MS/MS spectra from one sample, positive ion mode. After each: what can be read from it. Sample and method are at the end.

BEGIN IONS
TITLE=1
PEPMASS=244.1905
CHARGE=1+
81.0700 7 C6H9+
83.0856 6 C6H11+
95.0855 6 C7H11+
97.1011 5 C7H13+
107.0855 6 C8H11+
121.1011 5 C9H13+
163.1480 14 C12H19+ loss of CH7NO3
173.1323 5 C13H17+ loss of H9NO3
180.1746 29 C12H22N+ loss of CH2O2 + H2O
181.1585 5 C12H21O+ loss of CH5NO2
198.1851 5 C12H24NO+ loss of CH2O2
208.1694 6 C13H22NO+ loss of 2 H2O
226.1802 100 C13H24NO2+ loss of H2O
END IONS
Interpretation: C13H26NO3+; most likely C13H25NO3 as [M+H]+. No structure assigned. Likely class: Fatty Acyls. (p = 0.99). RT 3.4 min.
Candidates for C13H25NO3 [M+H]+, with the chance of each: 13-amino-13-oxotridecanoic acid, NC(=O)CCCCCCCCCCCC(=O)O (in silico), p=21% | none of these, p=79%

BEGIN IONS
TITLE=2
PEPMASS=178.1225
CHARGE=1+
88.0216 1
91.0542 1 C7H7+ loss of C4H9NO
94.0650 1
106.0650 1
107.0729 2
108.0807 11 C7H10N+ loss of C4H6O
119.0492 3 C8H7O+ loss of C3H9N
132.0807 2 C9H10N+ loss of C2H6O
134.0963 1
136.0757 1
136.1121 22 C9H14N+ loss of C2H2O
150.0914 1 C9H12NO+ loss of C2H4
150.1274 1
178.1226 100 C11H16NO+ precursor
END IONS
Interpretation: C11H16NO+; most likely C11H15NO as [M+H]+. No structure assigned. (p = 0.86). RT 3.4 min.
Candidates for C11H15NO [M+H]+, with the chance of each: 1-ethyl-2-methyl-6,7-dihydro-5H-indol-4-one, CCn1c(C)cc2c1CCCC2=O, p=4% | CC(=O)c1c(C)c(C)n2c1CCC2, p=3% | 1-(3-ethyl-6,7-dihydro-5H-pyrrolizin-1-yl)ethanone, CCc1cc(C(C)=O)c2n1CCC2, p=3% | none of these, p=90%

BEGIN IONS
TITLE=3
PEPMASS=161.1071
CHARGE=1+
106.0653 5 C7H8N+ loss of C3H5N
107.0730 96 C7H9N+•
120.0808 100 C8H10N+ loss of C2H3N
161.1074 98 C10H13N2+ precursor
END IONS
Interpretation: Ion formula C10H13N2+; adduct and structure open. Likely class: Organonitrogen compounds. (p = 1.00). RT 3.5 min.

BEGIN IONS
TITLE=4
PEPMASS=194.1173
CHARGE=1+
107.0489 2 C7H7O+ loss of C4H9NO
135.0440 42 C8H7O2+ loss of C3H9N
194.1175 100 C11H16NO2+ precursor
END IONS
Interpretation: Ion formula C11H16NO2+; adduct and structure open. (p = 0.99). RT 3.5 min.

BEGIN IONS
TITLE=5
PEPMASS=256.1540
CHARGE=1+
84.9598 12
105.0334 36 C7H5O+
117.0911 4 C6H13O2+
123.1166 3
158.9280 5
163.0752 100 C10H11O2+ loss of C3H11NO2
176.9381 11
204.9335 13
214.0632 13
214.9173 3
222.9436 4
232.9283 36
239.1274 3
250.9392 11
END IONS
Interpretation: C13H22NO4+; most likely C13H18O4 as [M+NH4]+. No structure assigned. Likely class: Benzene and substituted derivatives. (p = 0.99). RT 3.5 min.
Candidates for C13H18O4 [M+NH4]+, with the chance of each: 1-(2-hydroxypropoxy)propan-2-yl benzoate, CC(O)COCC(C)OC(=O)c1ccccc1, p=4% | 2-(2-hydroxypropoxy)propyl benzoate, CC(O)COC(C)COC(=O)c1ccccc1, p=4% | 1-(1-hydroxypropan-2-yloxy)propan-2-yl benzoate, CC(CO)OCC(C)OC(=O)c1ccccc1, p=4% | none of these, p=88%

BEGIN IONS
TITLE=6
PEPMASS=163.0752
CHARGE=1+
105.0335 100 C7H5O+ loss of C3H6O
107.0491 15 C7H7O+ loss of C3H4O
135.0803 9 C9H11O+ loss of CO
163.0753 35 C10H11O2+ precursor
END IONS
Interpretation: Ion formula C10H11O2+; adduct and structure open. (p = 1.00). RT 3.5 min.

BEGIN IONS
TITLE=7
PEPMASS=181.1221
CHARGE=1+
79.0544 1
81.0700 2 C6H9+
93.0699 3 C7H9+ loss of C4H8O2
95.0856 5 C7H11+ loss of C4H6O2
97.0646 1
107.0855 9 C8H11+ loss of C3H6O2
109.1009 1 C8H13+ loss of C3H4O2
111.9685 3
121.1012 7 C9H13+ loss of C2H4O2
123.0807 3 C8H11O+ loss of C3H6O
123.1169 2
125.0596 1 C7H9O2+ loss of C4H8
129.9789 2
135.0803 1
135.1167 19 C10H15+ loss of CH2O2
137.1326 1 C10H17+ loss of CO2
139.0390 1
139.0752 3 C8H11O2+ loss of C3H6
140.0684 2
145.1011 5 C11H13+ loss of 2 H2O
153.1273 1 C10H17O+ loss of CO
153.1379 1
157.9736 1
163.0754 1
163.1117 17 C11H15O+ loss of H2O
163.1485 1
181.1221 100 C11H17O2+ precursor
END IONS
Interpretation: Dihydroactinidiolide, C11H16O2, [M+H]+, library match (level 2). SMILES CC1(C)CCCC2(C)OC(=O)C=C12 A positional isomer or stereoisomer could give the same spectrum. Belongs to Benzofurans. RT 3.6 min.

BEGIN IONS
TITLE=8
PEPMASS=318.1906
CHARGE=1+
89.0597 20 C4H9O2+
95.0855 22 C7H11+
109.0648 8 C7H9O+
123.0804 66 C8H11O+
133.0858 19 C6H13O3+
151.0753 36 C9H11O2+
157.0495 14 C7H9O4+
167.1066 17 C10H15O2+
169.0859 33 C9H13O3+
195.1015 29
213.1120 100 C11H17O4+
257.1380 22 C13H21O5+ loss of C2H7NO
301.1639 46 C15H25O6+ loss of NH3
END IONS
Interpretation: C15H28NO6+; most likely C15H24O6 as [M+NH4]+. No structure assigned. (p = 0.86). RT 3.6 min.

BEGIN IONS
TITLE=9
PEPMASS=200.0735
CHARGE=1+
91.0542 86 C7H7+
95.0490 4
106.0413 10 C7H6O+•
107.0491 15 C7H7O+ loss of C2H7NOS
109.0648 91 C7H9O+ loss of C2H5NOS
119.0603 21
124.0518 30 C7H8O2+•
132.0805 3
141.0337 9
146.0964 4
147.1042 14
154.0417 13
155.0160 100 C7H7O2S+ loss of C2H7N
158.0366 5
END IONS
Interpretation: Ion formula C9H14NO2S+; adduct and structure open. Likely class: Benzene and substituted derivatives. (p = 1.00). RT 3.6 min.

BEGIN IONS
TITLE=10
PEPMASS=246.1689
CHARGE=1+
97.0648 10 C6H9O+
101.0598 3
115.0754 100 C6H11O2+
133.1011 4 C10H13+
151.1119 6 C10H15O+ loss of C2H9NO3
161.0956 3
179.1065 9 C11H15O2+ loss of CH9NO2
183.1376 5 C11H19O2+ loss of CH5NO2
197.1167 3
211.1329 20 C12H19O3+ loss of H2O + NH3
229.1433 25 C12H21O4+ loss of NH3
END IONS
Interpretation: Ion formula C12H24NO4+; adduct and structure open. (p = 1.00). RT 3.7 min.

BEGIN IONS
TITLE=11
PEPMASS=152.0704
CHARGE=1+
93.0573 6
108.0807 13 C7H10N+ loss of CO2
120.0443 3 C7H6NO+ loss of CH4O
134.0600 18 C8H8NO+ loss of H2O
137.0471 59 C7H7NO2+•
152.0706 100 C8H10NO2+ precursor
END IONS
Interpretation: Ion formula C8H10NO2+; adduct and structure open. Likely class: Benzene and substituted derivatives. May be an in-source fragment. (p = 1.00). RT 3.7 min.

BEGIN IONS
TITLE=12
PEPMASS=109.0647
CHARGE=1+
79.0544 5 C6H7+ loss of CH2O
81.0700 19 C6H9+ loss of CO
86.0064 3
91.0543 12 C7H7+ loss of H2O
94.0413 16 C6H6O+•
107.0491 11
109.0648 100 C7H9O+ precursor
END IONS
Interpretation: Ion formula C7H9O+; adduct and structure open. Likely class: Phenols. (p = 1.00). RT 3.7 min.

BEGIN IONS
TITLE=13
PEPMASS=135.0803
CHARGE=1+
79.0544 3
91.0542 11 C7H7+ loss of C2H4O
105.0699 10 C8H9+ loss of CH2O
107.0855 100 C8H11+ loss of CO
109.0647 5 C7H9O+ loss of C2H2
135.0804 12 C9H11O+ precursor
END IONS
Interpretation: Ion formula C9H11O+; adduct and structure open. Likely class: Benzene and substituted derivatives. (p = 1.00). RT 3.7 min.

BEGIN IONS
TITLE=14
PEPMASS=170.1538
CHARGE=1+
79.0544 4 C6H7+ loss of C4H13NO
81.0701 95 C6H9+ loss of C4H11NO
86.0965 7 C5H12N+ loss of C5H8O
99.0805 16 C6H11O+ loss of C4H9N
128.0819 3
128.9503 9
135.1167 3
146.9614 10
170.1540 100 C10H20NO+ precursor
END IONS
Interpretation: Ion formula C10H20NO+; adduct and structure open. (p = 0.99). RT 3.7 min.

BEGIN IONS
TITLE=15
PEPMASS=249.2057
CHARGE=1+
97.1013 11 C7H13+
111.0438 6
115.1117 100 C7H15O+
117.0910 39 C6H13O2+
123.0803 6 C8H11O+
133.0650 9
173.1537 58 C10H21O2+ loss of C3H8O2
187.1476 11
204.1380 7
208.0791 11
249.2067 3 C13H29O4+ precursor
END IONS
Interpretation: C13H29O4+; most likely C13H28O4 as [M+H]+. No structure assigned. Likely class: Organooxygen compounds. (p = 0.97). RT 3.8 min.
Candidates for C13H28O4 [M+H]+, with the chance of each: Tri(propylene glycol) butyl ether, CCCCOCC(C)OCC(C)OCC(C)O, p=18% | 2-[2-(2-butoxypropoxy)propoxy]propan-1-ol, CCCCOC(C)COC(C)COC(C)CO, p=5% | 3-[3-(3-butoxypropoxy)propoxy]propan-1-ol, CCCCOCCCOCCCOCCCO, p=4% | none of these, p=73%

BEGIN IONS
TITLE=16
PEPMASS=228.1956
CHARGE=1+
81.0700 40 C6H9+
83.0856 39 C6H11+
85.0649 7 C5H9O+
91.0543 6 C7H7+
93.0699 13 C7H9+
95.0855 100 C7H11+
97.0648 9 C6H9O+
97.1012 26 C7H13+
105.0698 7 C8H9+
107.0856 8 C8H11+
109.1012 66 C8H13+
110.0601 6 C6H8NO+
111.0804 13 C7H11O+
111.1169 5 C8H15+
119.0855 18 C9H11+
121.1011 6 C9H13+
123.1167 9 C9H15+
133.1011 24 C10H13+ loss of C3H13NO2
135.1167 7 C10H15+ loss of C3H11NO2
137.0961 9
147.1167 13 C11H15+ loss of C2H11NO2
149.1325 8 C11H17+ loss of C2H9NO2
151.1481 12 C11H19+ loss of C2H7NO2
166.1227 8 C10H16NO+ loss of C3H10O
175.1481 84 C13H19+ loss of 2 H2O + NH3
193.1586 39 C13H21O+ loss of H2O + NH3
211.1693 11 C13H23O2+ loss of NH3
228.1961 17 C13H26NO2+ precursor
END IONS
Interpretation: Ion formula C13H26NO2+; adduct and structure open. (p = 1.00). RT 3.8 min.

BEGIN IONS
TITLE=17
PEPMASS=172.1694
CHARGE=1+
88.0757 1 C4H10NO+ loss of C6H12
88.9526 1
89.0710 2
89.9399 1
90.0743 1
102.0912 2 C5H12NO+ loss of C5H10
109.1010 1 C8H13+ loss of C2H9NO
116.1069 12 C6H14NO+ loss of C4H8
125.9608 2
130.0866 1
130.1590 12 C8H20N+ loss of C2H2O
130.9664 3
148.9771 8
172.1695 100 C10H22NO+ precursor
END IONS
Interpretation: C10H22NO+; most likely C10H21NO as [M+H]+. No structure assigned. (p = 0.93). RT 3.9 min.
Candidates for C10H21NO [M+H]+, with the chance of each: N,N-Dibutylacetamide, CCCCN(CCCC)C(C)=O, p=17% | none of these, p=83%

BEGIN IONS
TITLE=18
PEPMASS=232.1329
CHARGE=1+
94.0651 6 C6H8N+
111.0440 60 C6H7O2+
139.0754 4 C8H11O2+ loss of C6H7N
146.0600 100 C9H8NO+ loss of C5H10O
158.0965 29 C11H12N+ loss of C3H6O2
186.0913 71 C12H12NO+ loss of C2H6O
204.1020 15 C12H14NO2+ loss of C2H4
214.1226 9 C14H16NO+ loss of H2O
232.1331 39 C14H18NO2+ precursor
END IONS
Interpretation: C14H18NO2+; most likely C14H17NO2 as [M+H]+. No structure assigned. (p = 0.72). RT 3.9 min.

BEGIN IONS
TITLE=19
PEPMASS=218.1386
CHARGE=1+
88.0030 22 C2H2NO3+
106.0135 100 C2H4NO4+
131.0491 10
END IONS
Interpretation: Ion formula C10H20NO4+; adduct and structure open. (p = 0.99). RT 4.0 min.

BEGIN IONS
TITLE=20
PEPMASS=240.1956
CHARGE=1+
111.0441 70 C6H7O2+
128.1433 11 C8H18N+
130.1591 100 C8H20N+
240.1949 7 C14H26NO2+ precursor
END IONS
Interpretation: C14H26NO2+; most likely C14H25NO2 as [M+H]+. No structure assigned. (p = 0.92). RT 4.0 min.
Candidates for C14H25NO2 [M+H]+, with the chance of each: [5-[(octylamino)methyl]furan-2-yl]methanol, CCCCCCCCNCc1ccc(CO)o1, p=45% | [5-[(dibutylamino)methyl]furan-2-yl]methanol, CCCCN(CCCC)Cc1ccc(CO)o1, p=24% | [5-[[bis(2-methylpropyl)amino]methyl]furan-2-yl]methanol, CC(C)CN(Cc1ccc(CO)o1)CC(C)C, p=4% | none of these, p=27%

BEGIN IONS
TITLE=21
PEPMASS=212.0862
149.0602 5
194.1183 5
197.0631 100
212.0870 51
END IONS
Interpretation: No confident match or formula. RT 4.3 min.

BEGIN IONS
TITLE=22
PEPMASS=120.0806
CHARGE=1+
91.0543 6 C7H7+ loss of CH3N
92.0497 2 C6H6N+ loss of C2H4
92.0576 2
93.0449 1
93.0699 5 C7H9+ loss of HCN
102.0913 2
103.0544 2 C8H7+ loss of NH3
103.9440 1
118.0649 1
120.0808 100 C8H10N+ precursor
END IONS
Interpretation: Ion formula C8H10N+; adduct and structure open. (p = 1.00). RT 4.3 min.

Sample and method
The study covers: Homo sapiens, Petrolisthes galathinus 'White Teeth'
Acquired on: Q Exactive
Study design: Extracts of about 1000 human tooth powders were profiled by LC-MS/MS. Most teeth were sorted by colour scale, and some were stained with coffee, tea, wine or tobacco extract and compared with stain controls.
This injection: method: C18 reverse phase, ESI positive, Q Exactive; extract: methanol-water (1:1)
Title: phase2 1000 teeth
